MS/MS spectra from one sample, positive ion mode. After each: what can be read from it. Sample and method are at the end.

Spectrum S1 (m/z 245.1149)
70.066 | 18 C4H8N+;
86.097 | 41;
97.102 | 4;
105.071 | 3;
120.081 | 23 C8H10N+;
121.102 | 4;
125.097 | 7;
189.113 | 4 C10H13N4+ loss of CN2O;
204.109 | 4;
245.114 | 100 C11H13N6O+ precursor
-> Level 4: C11H13N6O+. It comes off at 575 s.

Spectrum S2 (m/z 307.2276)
73.065 | 45;
99.081 | 39 C6H11O+;
105.070 | 37 C8H9+;
119.086 | 38 C9H11+;
123.081 | 44 C8H11O+;
133.101 | 38 C10H13+;
147.117 | 39 C11H15+;
159.117 | 25 C12H15+;
275.201 | 100 C18H27O2+ loss of CH4O;
307.227 | 50 C19H31O3+ precursor
-> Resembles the [M+H-H2O]+ spectrum of FA 18:3;O2 (m/z 293.2111); the precursor differs by +CH2. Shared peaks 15, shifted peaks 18. That gives C19H31O3+. Treat the relationship as a lead only. It comes off at 579 s.

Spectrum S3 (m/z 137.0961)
67.055 | 29 C5H7+ loss of C4H6O;
69.070 | 7 C5H9+ loss of C4H4O;
81.070 | 10 C6H9+ loss of C3H4O;
91.054 | 32 C7H7+ loss of C2H6O;
93.070 | 26 C7H9+ loss of C2H4O;
95.049 | 6 C6H7O+ loss of C3H6;
95.086 | 17 C7H11+ loss of C2H2O;
109.101 | 22 C8H13+ loss of CO;
119.086 | 37 C9H11+ loss of H2O;
137.096 | 100 C9H13O+ precursor
-> Ion formula C9H13O+; adduct and structure open. It comes off at 585 s.

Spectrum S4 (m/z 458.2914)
103.054 | 8 C8H7+;
107.049 | 4 C7H7O+;
131.049 | 8 C9H7O+;
138.128 | 22 C9H16N+;
224.010 | 3;
292.228 | 10 C18H30NO2+;
310.237 | 10;
412.285 | 8 C26H38NO3+ loss of CH2O2;
440.279 | 10 C27H38NO4+ loss of H2O;
458.290 | 100 C27H40NO5+ precursor
-> Ion formula C27H40NO5+; adduct and structure open. It comes off at 592 s.

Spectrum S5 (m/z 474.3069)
79.055 | 31 C6H7+;
81.070 | 22 C6H9+;
93.070 | 54 C7H9+;
95.086 | 23 C7H11+;
107.086 | 39 C8H11+;
121.101 | 45 C9H13+;
133.101 | 20 C10H13+;
135.117 | 65 C10H15+;
149.132 | 33 C11H17+;
277.217 | 100 C18H29O2+
-> Ion C24H44NO8+, likely [M+NH4]+ of C24H40O8; structure open. It comes off at 604 s.

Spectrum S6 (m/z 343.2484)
71.086 | 61 C5H11+;
99.081 | 52 C6H11O+;
107.086 | 22 C8H11+;
109.101 | 23 C8H13+;
125.096 | 17 C8H13O+;
139.112 | 44 C9H15O+;
155.107 | 27 C9H15O2+;
173.118 | 31 C9H17O3+;
293.211 | 100 C18H29O3+ loss of CH6O2;
307.190 | 36
-> Ion C19H35O5+, likely [M+H]+ of C19H34O5; structure open. It comes off at 621 s.

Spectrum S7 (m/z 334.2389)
58.066 | 24 C3H8N+;
81.070 | 11 C6H9+;
95.086 | 10 C7H11+;
105.070 | 12 C8H9+;
112.076 | 23 C6H10NO+;
119.086 | 17 C9H11+;
133.101 | 12 C10H13+;
147.117 | 14 C11H15+;
275.201 | 35 C18H27O2+ loss of C2H5NO;
334.239 | 100 C20H32NO3+ precursor
-> Ion formula probably C20H32NO3+. It comes off at 632 s.

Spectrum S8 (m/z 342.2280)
67.055 | 45 C5H7+;
71.086 | 28 C5H11+;
95.086 | 16 C7H11+;
99.081 | 26 C6H11O+;
108.045 | 25 C6H6NO+;
109.101 | 100 C8H13+;
152.107 | 19 C9H14NO+;
155.107 | 47 C9H15O2+;
173.118 | 61 C9H17O3+;
306.207 | 25 C18H28NO3+ loss of 2 H2O
-> Ion C18H32NO5+, likely [M+H]+ of C18H31NO5; structure open. It comes off at 638 s.

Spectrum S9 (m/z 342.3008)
95.086 | 24 C7H11+;
109.101 | 29 C8H13+;
119.086 | 27 C9H11+;
121.101 | 54 C9H13+;
135.117 | 27 C10H15+;
173.133 | 23 C13H17+;
175.148 | 100 C13H19+;
203.180 | 22;
243.211 | 60 C18H27+ loss of C2H13NO3;
261.221 | 25 C18H29O+ loss of C2H11NO2
-> Ion formula probably C20H40NO3+. It comes off at 645 s.

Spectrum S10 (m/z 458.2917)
103.055 | 10 C8H7+;
107.049 | 3 C7H7O+;
131.049 | 5 C9H7O+;
138.128 | 22 C9H16N+;
292.227 | 13 C18H30NO2+;
310.239 | 11 C18H32NO3+;
332.194 | 3;
412.286 | 8 C26H38NO3+ loss of CH2O2;
440.278 | 11;
458.291 | 100 C27H40NO5+ precursor
-> Ion formula C27H40NO5+; adduct and structure open. It comes off at 646 s.

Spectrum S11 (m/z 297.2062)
67.055 | 26 C5H7+;
71.086 | 28 C5H11+;
81.070 | 39 C6H9+;
85.101 | 19 C6H13+;
95.086 | 34 C7H11+;
109.101 | 23 C8H13+;
113.096 | 21 C7H13O+;
133.065 | 55 C9H9O+;
279.196 | 100 C17H27O3+ loss of H2O;
279.231 | 32
-> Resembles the [M+H]+ spectrum of FA 18:3;O (m/z 295.2268); the precursor differs by +O -CH2. 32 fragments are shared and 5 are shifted. Formula C17H28O4, [M+H]+. The scaffold is a hypothesis. It comes off at 646 s.

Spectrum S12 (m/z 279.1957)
67.055 | 34 C5H7+;
81.070 | 58 C6H9+;
95.086 | 56 C7H11+;
109.101 | 32 C8H13+;
121.101 | 31 C9H13+;
135.117 | 19 C10H15+;
151.112 | 100 C10H15O+;
163.112 | 28 C11H15O+;
175.148 | 25;
279.196 | 72 C17H27O3+ precursor
-> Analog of FA 18:3;O; mass difference -16.0313, -CH4. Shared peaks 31, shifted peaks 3. Formula C17H26O3, [M+H]+. The link is tentative. Co-elutes with S11, which gives this ion as a fragment: possibly formed in the source. It comes off at 648 s.

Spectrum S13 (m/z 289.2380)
57.070 | 67 C4H9+;
69.070 | 59 C5H9+;
81.070 | 61 C6H9+;
83.086 | 49 C6H11+;
95.086 | 65 C7H11+;
97.101 | 64 C7H13+;
109.065 | 100 C7H9O+;
159.080 | 51;
215.143 | 53;
271.169 | 64
-> Ion formula C16H33O4+; adduct and structure open. It comes off at 652 s.

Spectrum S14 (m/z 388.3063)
69.070 | 10 C5H9+;
71.086 | 6 C5H11+;
74.097 | 8;
109.101 | 8 C8H13+;
139.112 | 16 C9H15O+;
155.107 | 8 C9H15O2+;
171.138 | 100 C10H19O2+;
173.118 | 8 C9H17O3+;
211.133 | 13 C12H19O3+;
293.211 | 25 C18H29O3+ loss of C3H13NO2
-> Ion formula C21H42NO5+; adduct and structure open. It comes off at 658 s.

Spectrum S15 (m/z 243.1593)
81.034 | 47 C5H5O+;
83.086 | 37 C6H11+;
91.054 | 23 C7H7+;
119.086 | 27 C9H11+;
147.117 | 68 C11H15+ loss of C2H8O4;
165.128 | 22 C11H17O+ loss of C2H6O3;
175.112 | 24 C12H15O+ loss of CH8O3;
193.123 | 100 C12H17O2+ loss of CH6O2;
211.133 | 87 C12H19O3+ loss of CH4O;
225.149 | 23 C13H21O3+ loss of H2O
-> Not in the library, but it fragments like methyl (2E,6E,10R)-10,11-dihydroxy-3,7,11-trimethyldodeca-2,6-dienoate (COC(=O)C=C(C)CCC=C(C)CCC(O)C(C)(C)O) offset by -42.0470 = -C3H6. 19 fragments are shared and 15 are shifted. Formula C13H22O4, [M+H]+. The link is tentative. It comes off at 660 s.

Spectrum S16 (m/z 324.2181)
55.055 | 39 C4H7+;
67.055 | 21 C5H7+;
71.086 | 11 C5H11+;
79.054 | 13 C6H7+;
81.070 | 14 C6H9+;
83.086 | 34 C6H11+;
97.101 | 100 C7H13+;
107.086 | 29 C8H11+;
125.096 | 92 C8H13O+;
189.112 | 15 C9H17O4+
-> Ion formula C18H30NO4+; adduct and structure open. It comes off at 662 s.

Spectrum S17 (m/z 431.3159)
67.055 | 35 C5H7+;
71.086 | 32 C5H11+;
81.070 | 62 C6H9+;
85.101 | 35 C6H13+;
95.086 | 54 C7H11+;
99.081 | 27 C6H11O+;
107.086 | 57 C8H11+;
113.096 | 37 C7H13O+;
135.081 | 98 C9H11O+;
279.232 | 100 C18H31O2+
-> Ion formula C27H43O4+; adduct and structure open. It comes off at 672 s.

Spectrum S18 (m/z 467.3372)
67.055 | 70 C5H7+;
81.070 | 29 C6H9+;
93.070 | 23 C7H9+;
95.086 | 31 C7H11+;
109.101 | 100 C8H13+;
137.096 | 26 C9H13O+;
155.107 | 30 C9H15O2+;
173.118 | 33 C9H17O3+;
277.217 | 84 C18H29O2+;
295.227 | 47 C18H31O3+
-> Ion formula probably C27H47O6+. It comes off at 676 s.

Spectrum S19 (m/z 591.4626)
67.055 | 67 C5H7+;
81.070 | 100 C6H9+;
93.070 | 30 C7H9+;
95.086 | 91 C7H11+;
109.101 | 43 C8H13+;
121.101 | 27 C9H13+;
135.117 | 28 C10H15+;
151.112 | 28 C10H15O+;
277.217 | 76 C18H29O2+;
279.232 | 43 C18H31O2+
-> Ion formula C36H63O6+; adduct and structure open. It comes off at 677 s.

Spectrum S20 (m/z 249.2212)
67.055 | 16 C5H7+;
81.070 | 24 C6H9+;
95.086 | 31 C7H11+;
109.101 | 19 C8H13+;
121.101 | 15 C9H13+;
133.101 | 14 C10H13+;
135.117 | 13 C10H15+;
137.096 | 36 C9H13O+;
231.211 | 26 C17H27+ loss of H2O;
249.222 | 100 C17H29O+ precursor
-> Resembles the [M+H]+ spectrum of b-Caryophyllene oxide (C=C1CCC2OC2(C)CCC2C1CC2(C)C, m/z 221.1900); the precursor differs by +C2H4. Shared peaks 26, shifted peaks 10. Likely C17H28O, observed as [M+H]+. The scaffold is a hypothesis. It comes off at 677 s.

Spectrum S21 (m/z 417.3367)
67.055 | 73 C5H7+;
69.070 | 87 C5H9+;
81.070 | 100 C6H9+;
83.086 | 57 C6H11+;
95.086 | 95 C7H11+;
97.101 | 63 C7H13+;
109.101 | 63 C8H13+;
119.086 | 49 C9H11+;
137.096 | 46 C9H13O+;
217.195 | 59 C16H25+
-> Ion formula C27H45O3+; adduct and structure open. It comes off at 683 s.

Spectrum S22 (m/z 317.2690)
57.070 | 72 C4H9+;
69.070 | 100 C5H9+;
81.070 | 48 C6H9+;
83.086 | 94 C6H11+;
95.086 | 61 C7H11+;
97.101 | 89 C7H13+;
109.101 | 43 C8H13+;
111.117 | 48 C8H15+;
245.227 | 44;
299.258 | 40 C18H35O3+ loss of H2O
-> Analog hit: FA 18:1 | [M+H]+ | delta +34.0055 | +H2O2. 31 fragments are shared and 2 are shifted. Likely C18H36O4, observed as [M+H]+. The scaffold is a hypothesis. It comes off at 687 s.

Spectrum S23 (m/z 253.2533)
57.070 | 100 C4H9+;
69.070 | 40 C5H9+;
81.070 | 49 C6H9+;
83.086 | 32 C6H11+;
85.101 | 46 C6H13+;
95.086 | 60 C7H11+;
109.102 | 53 C8H13+;
113.096 | 37 C7H13O+;
127.112 | 32 C8H15O+;
197.117 | 30
-> Ion formula C17H33O+; adduct and structure open. It comes off at 689 s.

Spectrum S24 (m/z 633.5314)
57.070 | 24 C4H9+;
69.070 | 32 C5H9+;
81.070 | 36 C6H9+;
83.086 | 40 C6H11+;
95.086 | 34 C7H11+;
97.101 | 45 C7H13+;
245.227 | 40 C18H29+;
263.237 | 52 C18H31O+;
281.248 | 65 C18H33O2+;
299.258 | 100 C18H35O3+
-> Ion formula C36H73O8+; adduct and structure open. Likely class: Fatty Acyls. It comes off at 694 s.

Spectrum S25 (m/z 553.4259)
67.055 | 58 C5H7+;
81.070 | 80 C6H9+;
95.086 | 100 C7H11+;
107.086 | 49 C8H11+;
109.101 | 56 C8H13+;
119.086 | 49 C9H11+;
145.101 | 62 C11H13+;
159.117 | 52 C12H15+;
171.117 | 54 C13H15+;
553.426 | 90 C36H57O4+ precursor
-> Ion formula probably C36H57O4+. It comes off at 694 s.

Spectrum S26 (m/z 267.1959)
69.070 | 35 C5H9+;
81.070 | 24 C6H9+;
91.054 | 32 C7H7+;
119.086 | 71 C9H11+;
133.101 | 79 C10H13+;
147.117 | 31 C11H15+;
165.091 | 28 C10H13O2+;
203.180 | 100 C15H23+ loss of CH2O2 + H2O;
239.201 | 20 C15H27O2+ loss of CO;
249.185 | 22 C16H25O2+ loss of H2O
-> Ion formula C16H27O3+; adduct and structure open. It comes off at 697 s.

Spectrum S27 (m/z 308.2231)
67.055 | 8 C5H7+;
71.086 | 16 C5H11+;
79.055 | 8 C6H7+;
99.081 | 9 C6H11O+;
107.086 | 11 C8H11+;
125.096 | 11 C8H13O+;
164.107 | 35 C10H14NO+;
192.139 | 100 C12H18NO+;
290.212 | 72 C18H28NO2+ loss of H2O;
308.223 | 23 C18H30NO3+ precursor
-> Ion C18H30NO3+, likely [M+H]+ of C18H29NO3; structure open. It comes off at 698 s.

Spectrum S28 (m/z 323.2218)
67.055 | 33 C5H7+;
71.086 | 26 C5H11+;
81.070 | 30 C6H9+;
95.086 | 54 C7H11+;
105.070 | 24 C8H9+;
109.101 | 41 C8H13+;
137.096 | 78 C9H13O+;
151.112 | 24 C10H15O+;
275.201 | 54 C18H27O2+ loss of CH4O2;
293.211 | 100 C18H29O3+ loss of CH2O
-> Formula only (level 4): ion C19H31O4+; adduct uncertain. It comes off at 702 s.

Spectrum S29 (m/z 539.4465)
67.055 | 28 C5H7+;
81.070 | 30 C6H9+;
95.086 | 24 C7H11+;
109.101 | 28 C8H13+;
145.101 | 47 C11H13+;
187.148 | 41 C14H19+;
197.133 | 19 C15H17+;
201.164 | 26 C15H21+;
521.436 | 100 C36H57O2+ loss of H2O;
539.448 | 33 C36H59O3+ precursor
-> Ion formula probably C36H59O3+. It comes off at 708 s.

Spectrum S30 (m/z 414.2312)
121.101 | 34 C9H13+;
307.209 | 35 C19H31OS+;
322.219 | 40 C19H32NOS+ loss of C2H4O4;
325.220 | 38 C19H33O2S+ loss of C2H3NO3;
340.231 | 66 C19H34NO2S+ loss of C2H2O3;
350.215 | 75 C20H32NO2S+ loss of CH2O2 + H2O;
368.226 | 40 C20H34NO3S+ loss of CH2O2;
378.210 | 100 C21H32NO3S+ loss of 2 H2O;
396.221 | 48 C21H34NO4S+ loss of H2O;
414.231 | 75 C21H36NO5S+ precursor
-> Ion formula C21H36NO5S+; adduct and structure open. It comes off at 716 s.

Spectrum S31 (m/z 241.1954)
57.070 | 8 C4H9+;
81.070 | 10 C6H9+;
109.101 | 8 C8H13+;
117.070 | 7 C9H9+;
157.101 | 9 C12H13+ loss of C6H12;
171.117 | 14 C13H15+ loss of C5H10;
173.133 | 17 C13H17+ loss of C5H8;
185.133 | 23 C14H17+ loss of C4H8;
199.149 | 14 C15H19+ loss of C3H6;
241.196 | 100 C18H25+ precursor
-> Ion formula C18H25+; adduct and structure open. It comes off at 720 s.

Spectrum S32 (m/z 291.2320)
67.055 | 21 C5H7+;
79.055 | 42 C6H7+;
81.070 | 35 C6H9+;
93.070 | 72 C7H9+;
95.086 | 34 C7H11+;
107.086 | 66 C8H11+;
121.101 | 63 C9H13+;
135.117 | 99 C10H15+;
149.133 | 58 C11H17+;
291.232 | 100 C19H31O2+ precursor
-> Ion formula C19H31O2+; adduct and structure open. It comes off at 727 s.

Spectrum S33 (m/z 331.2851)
57.071 | 70 C4H9+;
69.070 | 75 C5H9+;
71.086 | 63 C5H11+;
81.070 | 100 C6H9+;
83.086 | 98 C6H11+;
95.086 | 87 C7H11+;
97.101 | 86 C7H13+;
109.101 | 56 C8H13+;
245.227 | 63 C18H29+ loss of CH10O4;
263.237 | 57 C18H31O+ loss of CH8O3
-> Level 3: related to the [M+CH3OH+H]+ ion of Nephromopsic acid, CCCCCCCCCCCCCC1OC(=O)C(C)C1C(=O)O, with -CO (-27.9949 Da). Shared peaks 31, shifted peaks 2. So [M+CH3OH+H]+ of C18H34O3. The formula is firmer than the structure. It comes off at 728 s.

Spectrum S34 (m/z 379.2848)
69.070 | 17 C5H9+;
81.070 | 7 C6H9+;
107.085 | 11 C8H11+;
121.101 | 7 C9H13+;
135.081 | 8 C9H11O+;
147.117 | 7 C11H15+;
177.128 | 15 C12H17O+;
209.154 | 10 C13H21O2+;
347.258 | 100 C22H35O3+ loss of CH4O;
379.284 | 19 C23H39O4+ precursor
-> Ion formula C23H39O4+; adduct and structure open. It comes off at 743 s.

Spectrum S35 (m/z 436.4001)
89.060 | 45;
101.001 | 7;
107.071 | 7 C4H11O3+;
133.086 | 28;
152.837 | 7;
195.123 | 100 C8H19O5+;
224.761 | 7;
233.186 | 7;
243.304 | 7;
406.968 | 7
-> Ion C24H54NO5+, likely [M+NH4]+ of C24H50O5; structure open. It comes off at 762 s.
Chance of each structure for C24H50O5 [M+NH4]+: 2-[2-[2-(2-hexadecoxyethoxy)ethoxy]ethoxy]ethanol, CCCCCCCCCCCCCCCCOCCOCCOCCOCCO, p=51%; other, p=49%

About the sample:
Species: Bacteroides thetaiotaomicron
Mass spectrometer: Q Exactive
Study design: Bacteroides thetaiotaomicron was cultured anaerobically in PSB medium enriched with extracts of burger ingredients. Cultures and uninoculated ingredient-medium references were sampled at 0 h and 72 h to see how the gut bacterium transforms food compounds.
Run details: time: 0 h; extract: C18 SPE, methanol-water (1:1); medium: PSB; treatment: Tomato extract; method: C18 reverse phase, positive mode, Q Exactive; strain: VPI-5482
Data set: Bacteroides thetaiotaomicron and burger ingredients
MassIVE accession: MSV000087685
